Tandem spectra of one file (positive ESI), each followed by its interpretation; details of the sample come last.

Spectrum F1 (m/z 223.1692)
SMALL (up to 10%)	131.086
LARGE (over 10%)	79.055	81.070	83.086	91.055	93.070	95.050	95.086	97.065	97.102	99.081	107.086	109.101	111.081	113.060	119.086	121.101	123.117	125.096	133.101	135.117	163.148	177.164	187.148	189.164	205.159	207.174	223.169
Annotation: Ion formula C14H23O2+; adduct and structure open. Estimated probability 1.00. Eluted at 4.8 min.
Peaks: m/z 79.055 C6H7+; m/z 81.070 C6H9+; m/z 83.086 C6H11+; m/z 91.055 C7H7+; m/z 93.070 C7H9+; m/z 95.050 C6H7O+; m/z 95.086 C7H11+; m/z 97.065 C6H9O+; m/z 97.102 C7H13+; m/z 99.081 C6H11O+; m/z 107.086 C8H11+; m/z 109.101 C8H13+; m/z 111.081 C7H11O+; m/z 113.060 C6H9O2+; m/z 119.086 C9H11+; m/z 123.117 C9H15+; m/z 163.148 C12H19+; m/z 177.164 C13H21+; m/z 187.148 C14H19+; m/z 205.159 C14H21O+; m/z 223.169 C14H23O2+ (precursor)

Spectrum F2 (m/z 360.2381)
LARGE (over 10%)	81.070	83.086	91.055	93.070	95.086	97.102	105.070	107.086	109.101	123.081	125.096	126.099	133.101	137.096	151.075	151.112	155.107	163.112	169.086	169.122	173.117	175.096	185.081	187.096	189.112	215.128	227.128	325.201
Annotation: Ion formula C18H34NO6+; adduct and structure open. Estimated probability 0.96. Eluted at 5.0 min.
Peaks: m/z 81.070 C6H9+; m/z 83.086 C6H11+; m/z 91.055 C7H7+; m/z 93.070 C7H9+; m/z 95.086 C7H11+; m/z 97.102 C7H13+; m/z 105.070 C8H9+; m/z 107.086 C8H11+; m/z 109.101 C8H13+; m/z 123.081 C8H11O+; m/z 137.096 C9H13O+; m/z 151.075 C9H11O2+; m/z 151.112 C10H15O+; m/z 155.107 C9H15O2+; m/z 163.112 C11H15O+; m/z 169.086 C9H13O3+; m/z 169.122 C10H17O2+; m/z 173.117 C9H17O3+; m/z 175.096 C8H15O4+; m/z 185.081 C9H13O4+; m/z 187.096 C9H15O4+; m/z 189.112 C9H17O4+; m/z 215.128 C11H19O4+; m/z 227.128 C12H19O4+; m/z 325.201 C18H29O5+

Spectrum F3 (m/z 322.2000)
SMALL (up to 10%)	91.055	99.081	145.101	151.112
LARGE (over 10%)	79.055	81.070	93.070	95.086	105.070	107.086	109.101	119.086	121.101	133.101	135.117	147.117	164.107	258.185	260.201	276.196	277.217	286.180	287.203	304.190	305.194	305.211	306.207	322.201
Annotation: Ion formula C18H28NO4+; adduct and structure open. Estimated probability 1.00. Eluted at 4.7 min.
Peaks: m/z 79.055 C6H7+; m/z 81.070 C6H9+; m/z 91.055 C7H7+; m/z 93.070 C7H9+; m/z 95.086 C7H11+; m/z 99.081 C6H11O+; m/z 105.070 C8H9+; m/z 107.086 C8H11+; m/z 109.101 C8H13+; m/z 119.086 C9H11+; m/z 145.101 C11H13+; m/z 147.117 C11H15+; m/z 151.112 C10H15O+; m/z 164.107 C10H14NO+; m/z 258.185 C17H24NO+; m/z 260.201 C17H26NO+; m/z 276.196 C17H26NO2+; m/z 286.180 C18H24NO2+; m/z 304.190 C18H26NO3+; m/z 322.201 C18H28NO4+ (precursor)

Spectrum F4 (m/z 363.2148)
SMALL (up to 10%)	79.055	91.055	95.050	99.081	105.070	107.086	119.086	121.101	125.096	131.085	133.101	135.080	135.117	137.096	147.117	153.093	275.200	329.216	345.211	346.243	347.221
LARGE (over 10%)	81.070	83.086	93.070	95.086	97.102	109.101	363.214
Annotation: Ion formula C19H32NaO5+; adduct and structure open. This ion alone may not settle the call. Estimated probability 0.94. Eluted at 4.7 min.
Peaks: m/z 79.055 C6H7+; m/z 81.070 C6H9+; m/z 83.086 C6H11+; m/z 91.055 C7H7+; m/z 93.070 C7H9+; m/z 95.050 C6H7O+; m/z 95.086 C7H11+; m/z 97.102 C7H13+; m/z 99.081 C6H11O+; m/z 105.070 C8H9+; m/z 107.086 C8H11+; m/z 109.101 C8H13+; m/z 119.086 C9H11+; m/z 131.085 C10H11+; m/z 135.080 C9H11O+; m/z 137.096 C9H13O+; m/z 147.117 C11H15+; m/z 275.200 C18H27O2+; m/z 363.214 C19H32NaO5+ (precursor)

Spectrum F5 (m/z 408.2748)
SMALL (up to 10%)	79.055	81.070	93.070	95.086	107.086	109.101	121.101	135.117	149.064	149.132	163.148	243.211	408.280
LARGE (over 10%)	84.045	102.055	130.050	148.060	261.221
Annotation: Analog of FA 20:3 amide of glutamic acid; mass difference -28.0313, -C2H4. Formula C23H37NO5, [M+H]+. Probably C2H4 fewer (chain two carbons shorter); the site is not known. Eluted at 4.8 min.
Peaks: m/z 79.055 C6H7+; m/z 81.070 C6H9+; m/z 84.045 C4H6NO+; m/z 93.070 C7H9+; m/z 95.086 C7H11+; m/z 102.055 C4H8NO2+; m/z 107.086 C8H11+; m/z 109.101 C8H13+; m/z 130.050 C5H8NO3+; m/z 148.060 C5H10NO4+; m/z 149.132 C11H17+; m/z 163.148 C12H19+; m/z 243.211 C18H27+; m/z 261.221 C18H29O+; m/z 408.280 C23H38NO5+ (precursor)

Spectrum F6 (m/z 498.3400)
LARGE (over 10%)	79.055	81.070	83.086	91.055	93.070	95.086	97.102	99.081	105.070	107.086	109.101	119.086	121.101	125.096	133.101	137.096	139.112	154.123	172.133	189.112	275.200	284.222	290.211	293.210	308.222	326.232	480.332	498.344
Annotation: Ion formula C27H48NO7+; adduct and structure open. Estimated probability 0.92. Eluted at 4.9 min.
Peaks: m/z 79.055 C6H7+; m/z 81.070 C6H9+; m/z 83.086 C6H11+; m/z 91.055 C7H7+; m/z 93.070 C7H9+; m/z 95.086 C7H11+; m/z 97.102 C7H13+; m/z 99.081 C6H11O+; m/z 105.070 C8H9+; m/z 107.086 C8H11+; m/z 109.101 C8H13+; m/z 119.086 C9H11+; m/z 137.096 C9H13O+; m/z 139.112 C9H15O+; m/z 154.123 C9H16NO+; m/z 172.133 C9H18NO2+; m/z 189.112 C9H17O4+; m/z 275.200 C18H27O2+; m/z 284.222 C16H30NO3+; m/z 290.211 C18H28NO2+; m/z 308.222 C18H30NO3+; m/z 326.232 C18H32NO4+; m/z 480.332 C27H46NO6+; m/z 498.344 C27H48NO7+ (precursor)

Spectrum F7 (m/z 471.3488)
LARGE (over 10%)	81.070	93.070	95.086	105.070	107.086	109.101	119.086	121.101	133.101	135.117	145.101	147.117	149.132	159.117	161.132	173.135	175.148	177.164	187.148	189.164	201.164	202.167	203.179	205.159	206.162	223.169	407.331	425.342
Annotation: Ion formula C30H47O4+; adduct and structure open. Class: Prenol lipids. Estimated probability 1.00. Eluted at 4.8 min.
Peaks: m/z 81.070 C6H9+; m/z 93.070 C7H9+; m/z 95.086 C7H11+; m/z 105.070 C8H9+; m/z 107.086 C8H11+; m/z 109.101 C8H13+; m/z 119.086 C9H11+; m/z 145.101 C11H13+; m/z 147.117 C11H15+; m/z 149.132 C11H17+; m/z 159.117 C12H15+; m/z 161.132 C12H17+; m/z 175.148 C13H19+; m/z 177.164 C13H21+; m/z 187.148 C14H19+; m/z 189.164 C14H21+; m/z 201.164 C15H21+; m/z 203.179 C15H23+; m/z 205.159 C14H21O+; m/z 223.169 C14H23O2+; m/z 407.331 C29H43O+; m/z 425.342 C29H45O2+

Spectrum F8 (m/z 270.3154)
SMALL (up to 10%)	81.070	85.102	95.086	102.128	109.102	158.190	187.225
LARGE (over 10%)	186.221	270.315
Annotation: Ion formula C18H40N+; adduct and structure open. Class: Organonitrogen compounds. Estimated probability 1.00. Eluted at 4.9 min.
Peaks: m/z 85.102 C6H13+; m/z 102.128 C6H16N+; m/z 158.190 C10H24N+; m/z 186.221 C12H28N+; m/z 270.315 C18H40N+ (precursor)

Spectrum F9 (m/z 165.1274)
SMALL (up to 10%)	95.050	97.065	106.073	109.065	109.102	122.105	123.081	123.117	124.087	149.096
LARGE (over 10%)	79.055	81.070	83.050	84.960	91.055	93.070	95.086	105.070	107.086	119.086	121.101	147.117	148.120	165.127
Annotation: Ion formula C11H17O+; adduct and structure open. Class: Organooxygen compounds. Estimated probability 1.00. Eluted at 4.8 min.
Peaks: m/z 79.055 C6H7+; m/z 81.070 C6H9+; m/z 83.050 C5H7O+; m/z 91.055 C7H7+; m/z 93.070 C7H9+; m/z 95.050 C6H7O+; m/z 95.086 C7H11+; m/z 97.065 C6H9O+; m/z 105.070 C8H9+; m/z 107.086 C8H11+; m/z 109.065 C7H9O+; m/z 109.102 C8H13+; m/z 119.086 C9H11+; m/z 123.081 C8H11O+; m/z 123.117 C9H15+; m/z 147.117 C11H15+; m/z 149.096 C10H13O+; m/z 165.127 C11H17O+ (precursor)

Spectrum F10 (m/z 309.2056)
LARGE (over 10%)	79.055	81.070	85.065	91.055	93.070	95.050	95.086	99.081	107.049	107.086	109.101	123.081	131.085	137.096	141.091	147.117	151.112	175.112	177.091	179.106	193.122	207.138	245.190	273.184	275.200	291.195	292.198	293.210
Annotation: Ion formula C18H29O4+; adduct and structure open. Estimated probability 0.99. Eluted at 4.9 min.
Peaks: m/z 79.055 C6H7+; m/z 81.070 C6H9+; m/z 85.065 C5H9O+; m/z 91.055 C7H7+; m/z 93.070 C7H9+; m/z 95.050 C6H7O+; m/z 95.086 C7H11+; m/z 99.081 C6H11O+; m/z 107.049 C7H7O+; m/z 107.086 C8H11+; m/z 109.101 C8H13+; m/z 123.081 C8H11O+; m/z 131.085 C10H11+; m/z 137.096 C9H13O+; m/z 141.091 C8H13O2+; m/z 147.117 C11H15+; m/z 151.112 C10H15O+; m/z 175.112 C12H15O+; m/z 177.091 C11H13O2+; m/z 179.106 C11H15O2+; m/z 193.122 C12H17O2+; m/z 207.138 C13H19O2+; m/z 245.190 C17H25O+; m/z 273.184 C18H25O2+; m/z 291.195 C18H27O3+

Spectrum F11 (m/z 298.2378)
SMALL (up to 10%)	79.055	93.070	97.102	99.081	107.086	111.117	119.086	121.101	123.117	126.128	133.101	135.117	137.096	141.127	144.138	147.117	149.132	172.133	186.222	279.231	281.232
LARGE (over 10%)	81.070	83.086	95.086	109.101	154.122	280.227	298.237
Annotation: Ion formula C17H32NO3+; adduct and structure open. Estimated probability 0.99. Eluted at 4.9 min.
Peaks: m/z 79.055 C6H7+; m/z 81.070 C6H9+; m/z 83.086 C6H11+; m/z 93.070 C7H9+; m/z 95.086 C7H11+; m/z 97.102 C7H13+; m/z 99.081 C6H11O+; m/z 107.086 C8H11+; m/z 109.101 C8H13+; m/z 111.117 C8H15+; m/z 119.086 C9H11+; m/z 123.117 C9H15+; m/z 126.128 C8H16N+; m/z 137.096 C9H13O+; m/z 141.127 C9H17O+; m/z 144.138 C8H18NO+; m/z 147.117 C11H15+; m/z 149.132 C11H17+; m/z 154.122 C9H16NO+; m/z 172.133 C9H18NO2+; m/z 186.222 C12H28N+; m/z 280.227 C17H30NO2+; m/z 298.237 C17H32NO3+ (precursor)

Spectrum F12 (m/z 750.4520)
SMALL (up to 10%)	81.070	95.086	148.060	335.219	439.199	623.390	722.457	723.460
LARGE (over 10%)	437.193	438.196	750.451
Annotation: No annotation. Eluted at 4.8 min.

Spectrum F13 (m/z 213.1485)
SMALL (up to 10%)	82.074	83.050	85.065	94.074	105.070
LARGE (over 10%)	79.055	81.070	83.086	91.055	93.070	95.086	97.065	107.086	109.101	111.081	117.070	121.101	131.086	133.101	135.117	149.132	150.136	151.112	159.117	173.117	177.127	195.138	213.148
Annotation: Ion formula C12H21O3+; adduct and structure open. Possibly formed in the source. Estimated probability 1.00. Eluted at 5.0 min.
Peaks: m/z 79.055 C6H7+; m/z 81.070 C6H9+; m/z 83.050 C5H7O+; m/z 83.086 C6H11+; m/z 85.065 C5H9O+; m/z 91.055 C7H7+; m/z 93.070 C7H9+; m/z 95.086 C7H11+; m/z 97.065 C6H9O+; m/z 105.070 C8H9+; m/z 107.086 C8H11+; m/z 109.101 C8H13+; m/z 111.081 C7H11O+; m/z 117.070 C9H9+; m/z 131.086 C10H11+; m/z 149.132 C11H17+; m/z 151.112 C10H15O+; m/z 159.117 C12H15+; m/z 173.117 C9H17O3+; m/z 177.127 C12H17O+; m/z 195.138 C12H19O2+; m/z 213.148 C12H21O3+ (precursor)

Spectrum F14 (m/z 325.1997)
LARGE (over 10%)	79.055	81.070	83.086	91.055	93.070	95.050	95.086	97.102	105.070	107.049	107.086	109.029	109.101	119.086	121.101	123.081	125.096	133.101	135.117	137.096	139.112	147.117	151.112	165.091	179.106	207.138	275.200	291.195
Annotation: Ion formula C18H29O5+; adduct and structure open. Estimated probability 0.98. Eluted at 4.8 min.
Peaks: m/z 79.055 C6H7+; m/z 81.070 C6H9+; m/z 83.086 C6H11+; m/z 91.055 C7H7+; m/z 93.070 C7H9+; m/z 95.050 C6H7O+; m/z 95.086 C7H11+; m/z 97.102 C7H13+; m/z 105.070 C8H9+; m/z 107.049 C7H7O+; m/z 107.086 C8H11+; m/z 109.029 C6H5O2+; m/z 109.101 C8H13+; m/z 119.086 C9H11+; m/z 123.081 C8H11O+; m/z 137.096 C9H13O+; m/z 139.112 C9H15O+; m/z 147.117 C11H15+; m/z 151.112 C10H15O+; m/z 165.091 C10H13O2+; m/z 179.106 C11H15O2+; m/z 207.138 C13H19O2+

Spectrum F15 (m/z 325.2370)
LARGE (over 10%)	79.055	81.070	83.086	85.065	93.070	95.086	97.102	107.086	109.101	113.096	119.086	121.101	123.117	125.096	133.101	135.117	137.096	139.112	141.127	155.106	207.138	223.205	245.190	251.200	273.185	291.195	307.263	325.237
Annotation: Ion formula C19H33O4+; adduct and structure open. Estimated probability 0.99. Eluted at 4.9 min.
Peaks: m/z 79.055 C6H7+; m/z 81.070 C6H9+; m/z 83.086 C6H11+; m/z 85.065 C5H9O+; m/z 93.070 C7H9+; m/z 95.086 C7H11+; m/z 97.102 C7H13+; m/z 107.086 C8H11+; m/z 109.101 C8H13+; m/z 113.096 C7H13O+; m/z 119.086 C9H11+; m/z 123.117 C9H15+; m/z 137.096 C9H13O+; m/z 139.112 C9H15O+; m/z 141.127 C9H17O+; m/z 155.106 C9H15O2+; m/z 207.138 C13H19O2+; m/z 223.205 C15H27O+; m/z 245.190 C17H25O+; m/z 251.200 C16H27O2+; m/z 273.185 C18H25O2+; m/z 291.195 C18H27O3+; m/z 325.237 C19H33O4+ (precursor)

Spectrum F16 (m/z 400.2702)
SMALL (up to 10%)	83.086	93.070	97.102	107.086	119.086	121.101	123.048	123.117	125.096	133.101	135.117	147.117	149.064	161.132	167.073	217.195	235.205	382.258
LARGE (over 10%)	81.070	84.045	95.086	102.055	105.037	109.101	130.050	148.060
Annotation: C21H38NO6+; most likely C21H37NO6 as [M+H]+. No structure assigned. Class: Carboxylic acids and derivatives. Estimated probability 0.93. Eluted at 4.8 min.
Peaks: m/z 81.070 C6H9+; m/z 83.086 C6H11+; m/z 84.045 C4H6NO+; m/z 93.070 C7H9+; m/z 95.086 C7H11+; m/z 97.102 C7H13+; m/z 102.055 C4H8NO2+; m/z 107.086 C8H11+; m/z 109.101 C8H13+; m/z 119.086 C9H11+; m/z 123.117 C9H15+; m/z 130.050 C5H8NO3+; m/z 147.117 C11H15+; m/z 148.060 C5H10NO4+; m/z 161.132 C12H17+; m/z 217.195 C16H25+; m/z 235.205 C16H27O+; m/z 382.258 C21H36NO5+

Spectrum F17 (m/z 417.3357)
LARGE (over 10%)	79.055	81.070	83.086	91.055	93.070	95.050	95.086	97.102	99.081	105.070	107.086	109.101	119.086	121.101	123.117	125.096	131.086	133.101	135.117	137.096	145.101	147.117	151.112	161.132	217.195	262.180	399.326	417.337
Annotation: Ion formula C27H45O3+; adduct and structure open. Estimated probability 1.00. Eluted at 4.9 min.
Peaks: m/z 79.055 C6H7+; m/z 81.070 C6H9+; m/z 83.086 C6H11+; m/z 91.055 C7H7+; m/z 93.070 C7H9+; m/z 95.050 C6H7O+; m/z 95.086 C7H11+; m/z 97.102 C7H13+; m/z 99.081 C6H11O+; m/z 105.070 C8H9+; m/z 107.086 C8H11+; m/z 109.101 C8H13+; m/z 119.086 C9H11+; m/z 123.117 C9H15+; m/z 131.086 C10H11+; m/z 137.096 C9H13O+; m/z 145.101 C11H13+; m/z 147.117 C11H15+; m/z 151.112 C10H15O+; m/z 161.132 C12H17+; m/z 217.195 C16H25+; m/z 399.326 C27H43O2+; m/z 417.337 C27H45O3+ (precursor)
Structure candidates, most likely first: Calcitriol, C=C1C(=CC=C2CCCC3(C)C2CCC3C(C)CCCC(C)(C)O)CC(O)CC1O as [M+H]+ 0.18; 3-[(6Z,9Z,12Z)-octadeca-6,9,12-trienoyl]oxynonanoic acid, CCCCCC=CCC=CCC=CCCCCC(=O)OC(CCCCCC)CC(=O)O as [M+H-H2O]+ 0.05; Secalciferol, C=C1CCC(O)CC1=CC=C1CCCC2(C)C1CCC2C(C)CCC(O)C(C)(C)O as [M+H]+ 0.04; CCC=CCC=CCC=CCCCCCC(=O)OC(CCCC)CCCCCC(=O)O as [M+H-H2O]+ 0.03; none of these 0.70

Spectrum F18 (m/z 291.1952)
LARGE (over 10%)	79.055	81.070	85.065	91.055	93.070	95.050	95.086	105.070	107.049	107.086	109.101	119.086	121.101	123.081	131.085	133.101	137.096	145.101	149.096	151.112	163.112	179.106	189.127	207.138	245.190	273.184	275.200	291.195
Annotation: Ion formula C18H27O3+; adduct and structure open. Estimated probability 0.99. May be an in-source fragment of F15. Eluted at 4.9 min.
Peaks: m/z 79.055 C6H7+; m/z 81.070 C6H9+; m/z 85.065 C5H9O+; m/z 91.055 C7H7+; m/z 93.070 C7H9+; m/z 95.050 C6H7O+; m/z 95.086 C7H11+; m/z 105.070 C8H9+; m/z 107.049 C7H7O+; m/z 107.086 C8H11+; m/z 109.101 C8H13+; m/z 119.086 C9H11+; m/z 123.081 C8H11O+; m/z 131.085 C10H11+; m/z 137.096 C9H13O+; m/z 145.101 C11H13+; m/z 149.096 C10H13O+; m/z 151.112 C10H15O+; m/z 163.112 C11H15O+; m/z 179.106 C11H15O2+; m/z 189.127 C13H17O+; m/z 207.138 C13H19O2+; m/z 245.190 C17H25O+; m/z 273.184 C18H25O2+; m/z 291.195 C18H27O3+ (precursor)

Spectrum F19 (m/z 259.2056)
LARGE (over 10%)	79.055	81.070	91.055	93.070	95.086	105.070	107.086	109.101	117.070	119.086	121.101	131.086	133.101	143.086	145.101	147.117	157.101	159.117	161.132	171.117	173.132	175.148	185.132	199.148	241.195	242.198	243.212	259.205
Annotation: Ion formula C18H27O+; adduct and structure open. Class: Fatty Acyls. Estimated probability 1.00. Eluted at 4.9 min.
Peaks: m/z 79.055 C6H7+; m/z 81.070 C6H9+; m/z 91.055 C7H7+; m/z 93.070 C7H9+; m/z 95.086 C7H11+; m/z 105.070 C8H9+; m/z 107.086 C8H11+; m/z 109.101 C8H13+; m/z 117.070 C9H9+; m/z 119.086 C9H11+; m/z 131.086 C10H11+; m/z 143.086 C11H11+; m/z 145.101 C11H13+; m/z 147.117 C11H15+; m/z 157.101 C12H13+; m/z 159.117 C12H15+; m/z 161.132 C12H17+; m/z 171.117 C13H15+; m/z 173.132 C13H17+; m/z 175.148 C13H19+; m/z 185.132 C14H17+; m/z 199.148 C15H19+; m/z 241.195 C18H25+; m/z 259.205 C18H27O+ (precursor)

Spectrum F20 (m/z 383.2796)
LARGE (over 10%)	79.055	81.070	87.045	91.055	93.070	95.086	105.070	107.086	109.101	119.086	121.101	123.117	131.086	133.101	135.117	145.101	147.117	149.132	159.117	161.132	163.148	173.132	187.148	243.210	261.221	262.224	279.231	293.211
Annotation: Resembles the [M+H]+ spectrum of MG 18:3 (m/z 353.2686); the precursor differs by +CH2O. Likely C22H38O5, observed as [M+H]+. The link is tentative. Eluted at 4.9 min.
Peaks: m/z 79.055 C6H7+; m/z 81.070 C6H9+; m/z 87.045 C4H7O2+; m/z 91.055 C7H7+; m/z 93.070 C7H9+; m/z 95.086 C7H11+; m/z 105.070 C8H9+; m/z 107.086 C8H11+; m/z 109.101 C8H13+; m/z 119.086 C9H11+; m/z 123.117 C9H15+; m/z 131.086 C10H11+; m/z 145.101 C11H13+; m/z 147.117 C11H15+; m/z 149.132 C11H17+; m/z 159.117 C12H15+; m/z 161.132 C12H17+; m/z 163.148 C12H19+; m/z 173.132 C13H17+; m/z 187.148 C14H19+; m/z 261.221 C18H29O+

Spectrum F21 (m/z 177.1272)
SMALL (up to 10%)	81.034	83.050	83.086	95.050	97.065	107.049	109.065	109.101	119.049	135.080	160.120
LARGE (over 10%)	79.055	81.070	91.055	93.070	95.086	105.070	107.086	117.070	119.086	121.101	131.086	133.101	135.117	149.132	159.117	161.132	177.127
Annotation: Ion formula C12H17O+; adduct and structure open. Estimated probability 1.00. Eluted at 4.9 min.
Peaks: m/z 79.055 C6H7+; m/z 81.034 C5H5O+; m/z 81.070 C6H9+; m/z 83.050 C5H7O+; m/z 83.086 C6H11+; m/z 91.055 C7H7+; m/z 93.070 C7H9+; m/z 95.050 C6H7O+; m/z 95.086 C7H11+; m/z 97.065 C6H9O+; m/z 105.070 C8H9+; m/z 107.049 C7H7O+; m/z 107.086 C8H11+; m/z 109.065 C7H9O+; m/z 109.101 C8H13+; m/z 117.070 C9H9+; m/z 119.049 C8H7O+; m/z 119.086 C9H11+; m/z 131.086 C10H11+; m/z 135.080 C9H11O+; m/z 149.132 C11H17+; m/z 159.117 C12H15+; m/z 177.127 C12H17O+ (precursor)

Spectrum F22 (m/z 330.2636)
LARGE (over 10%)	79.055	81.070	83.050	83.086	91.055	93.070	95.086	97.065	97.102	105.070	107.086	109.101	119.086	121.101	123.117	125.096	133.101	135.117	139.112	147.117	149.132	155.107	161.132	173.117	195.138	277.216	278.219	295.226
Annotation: C18H36NO4+; most likely C18H32O4 as [M+NH4]+. No structure assigned. Estimated probability 0.95. Eluted at 4.9 min.
Peaks: m/z 79.055 C6H7+; m/z 81.070 C6H9+; m/z 83.050 C5H7O+; m/z 83.086 C6H11+; m/z 91.055 C7H7+; m/z 93.070 C7H9+; m/z 95.086 C7H11+; m/z 97.065 C6H9O+; m/z 97.102 C7H13+; m/z 105.070 C8H9+; m/z 107.086 C8H11+; m/z 109.101 C8H13+; m/z 119.086 C9H11+; m/z 123.117 C9H15+; m/z 139.112 C9H15O+; m/z 147.117 C11H15+; m/z 149.132 C11H17+; m/z 155.107 C9H15O2+; m/z 161.132 C12H17+; m/z 173.117 C9H17O3+; m/z 277.216 C18H29O2+; m/z 295.226 C18H31O3+

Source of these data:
Species named by the depositors: Homo sapiens
Acquired on: Q Exactive
Preparation in this study: Soil swab extracts analysed by LC-MS/MS on a Q Exactive; injection blanks and an extraction blank included.
Sample metadata: material: soil beneath corpse left hip; health: post rupture; time: 18 days since placement; treatment: corpse decomposition; setting: pine forest
Dataset: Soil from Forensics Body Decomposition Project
